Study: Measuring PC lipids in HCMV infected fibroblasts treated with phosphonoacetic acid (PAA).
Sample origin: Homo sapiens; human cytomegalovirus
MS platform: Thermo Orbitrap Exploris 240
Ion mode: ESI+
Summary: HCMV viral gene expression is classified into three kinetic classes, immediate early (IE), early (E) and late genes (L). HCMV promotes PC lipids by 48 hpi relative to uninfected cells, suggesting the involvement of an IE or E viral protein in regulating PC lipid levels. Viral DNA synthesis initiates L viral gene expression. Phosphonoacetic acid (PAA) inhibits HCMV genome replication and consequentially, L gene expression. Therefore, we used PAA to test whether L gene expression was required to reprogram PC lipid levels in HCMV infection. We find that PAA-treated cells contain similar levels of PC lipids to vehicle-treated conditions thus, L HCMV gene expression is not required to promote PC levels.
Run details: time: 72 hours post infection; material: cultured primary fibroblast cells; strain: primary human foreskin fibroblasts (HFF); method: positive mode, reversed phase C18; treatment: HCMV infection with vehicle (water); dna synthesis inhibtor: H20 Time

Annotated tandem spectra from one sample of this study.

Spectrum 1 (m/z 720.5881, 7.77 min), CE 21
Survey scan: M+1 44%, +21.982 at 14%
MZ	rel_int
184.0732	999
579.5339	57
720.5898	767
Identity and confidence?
Lipid PC O-32:0 (C40H82NO7P, [M+H]+); chains and positions are not fixed.

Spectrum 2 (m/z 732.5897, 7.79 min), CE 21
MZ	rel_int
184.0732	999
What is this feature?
Lipid PC O-33:1 (C41H82NO7P, [M+H]+); chains and positions are not fixed.

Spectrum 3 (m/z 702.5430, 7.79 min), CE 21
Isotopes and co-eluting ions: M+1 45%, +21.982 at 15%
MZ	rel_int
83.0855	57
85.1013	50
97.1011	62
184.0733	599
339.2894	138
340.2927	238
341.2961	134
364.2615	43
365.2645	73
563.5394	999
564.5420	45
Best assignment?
Composition C39H77NO7P+; not identified further. Likely class: Glycerophospholipids.

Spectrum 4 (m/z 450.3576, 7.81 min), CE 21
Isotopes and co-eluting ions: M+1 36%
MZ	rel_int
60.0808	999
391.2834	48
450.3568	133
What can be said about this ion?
Composition C27H48NO4+; not identified further.

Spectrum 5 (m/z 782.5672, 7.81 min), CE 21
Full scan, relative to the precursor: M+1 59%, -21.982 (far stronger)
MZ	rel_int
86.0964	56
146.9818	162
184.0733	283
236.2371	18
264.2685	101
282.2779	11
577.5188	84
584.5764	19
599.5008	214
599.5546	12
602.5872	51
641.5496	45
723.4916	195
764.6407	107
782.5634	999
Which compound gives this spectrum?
Composition C42H82NNaO8P+; not identified further. Likely class: Glycerophospholipids.

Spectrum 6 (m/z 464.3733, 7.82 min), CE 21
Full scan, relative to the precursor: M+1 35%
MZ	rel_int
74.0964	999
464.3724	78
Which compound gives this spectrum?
Tentative composition C28H50NO4+.

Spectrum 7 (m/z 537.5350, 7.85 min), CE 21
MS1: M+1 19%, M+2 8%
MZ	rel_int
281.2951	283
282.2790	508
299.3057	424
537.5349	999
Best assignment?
Composition C34H69N2O2+; not identified further. Likely class: Fatty Acyls.

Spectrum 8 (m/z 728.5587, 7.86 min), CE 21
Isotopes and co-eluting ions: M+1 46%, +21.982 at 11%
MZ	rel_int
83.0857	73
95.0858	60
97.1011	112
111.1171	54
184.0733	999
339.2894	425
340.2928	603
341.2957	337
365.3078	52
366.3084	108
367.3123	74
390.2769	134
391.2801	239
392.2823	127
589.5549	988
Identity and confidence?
Composition C41H79NO7P+; not identified further. Likely class: Glycerophospholipids.

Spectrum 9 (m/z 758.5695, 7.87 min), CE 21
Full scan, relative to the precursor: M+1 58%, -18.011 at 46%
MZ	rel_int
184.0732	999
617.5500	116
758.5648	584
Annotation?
Composition C42H81NO8P+; not identified further. Likely class: Glycerophospholipids.

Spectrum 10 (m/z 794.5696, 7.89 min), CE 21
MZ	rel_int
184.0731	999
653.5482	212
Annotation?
Composition C45H81NO8P+; not identified further. Likely class: Glycerophospholipids.

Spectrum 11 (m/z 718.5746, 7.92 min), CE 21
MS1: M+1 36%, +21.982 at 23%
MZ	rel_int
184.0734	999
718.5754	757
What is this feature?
Likely formula C40H80NO7P ([M+H]+, ion C40H81NO7P+). Likely class: Glycerophospholipids.

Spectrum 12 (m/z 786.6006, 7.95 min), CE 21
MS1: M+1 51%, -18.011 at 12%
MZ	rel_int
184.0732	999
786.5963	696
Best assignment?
Composition C44H85NO8P+; not identified further. Likely class: Glycerophospholipids.

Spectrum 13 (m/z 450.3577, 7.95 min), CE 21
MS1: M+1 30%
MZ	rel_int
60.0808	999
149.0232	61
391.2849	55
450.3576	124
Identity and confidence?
Composition C27H48NO4+; not identified further.

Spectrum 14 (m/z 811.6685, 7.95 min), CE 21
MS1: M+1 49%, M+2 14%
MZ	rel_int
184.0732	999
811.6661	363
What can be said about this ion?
Lipid SM 42:3;O2 (C47H91N2O6P, [M+H]+); chains and positions are not fixed.

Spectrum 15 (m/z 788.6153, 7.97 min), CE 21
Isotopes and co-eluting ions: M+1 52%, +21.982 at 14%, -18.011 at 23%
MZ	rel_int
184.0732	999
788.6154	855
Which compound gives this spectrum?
Likely formula C44H86NO8P ([M+H]+, ion C44H87NO8P+). Likely class: Glycerophospholipids.

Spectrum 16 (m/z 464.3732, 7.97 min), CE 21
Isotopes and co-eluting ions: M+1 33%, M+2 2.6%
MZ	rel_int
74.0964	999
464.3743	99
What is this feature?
Tentative composition C28H50NO4+.

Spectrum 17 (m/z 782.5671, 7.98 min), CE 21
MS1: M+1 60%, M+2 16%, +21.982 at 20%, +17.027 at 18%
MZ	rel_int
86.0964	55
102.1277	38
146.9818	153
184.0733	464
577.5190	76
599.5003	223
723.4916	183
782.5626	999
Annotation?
Composition C42H82NNaO8P+; not identified further.

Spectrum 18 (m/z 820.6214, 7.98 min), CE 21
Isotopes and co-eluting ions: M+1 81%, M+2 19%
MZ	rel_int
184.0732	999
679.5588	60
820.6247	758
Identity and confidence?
Lipid: PC O-40:6 (C48H86NO7P, [M+H]+).
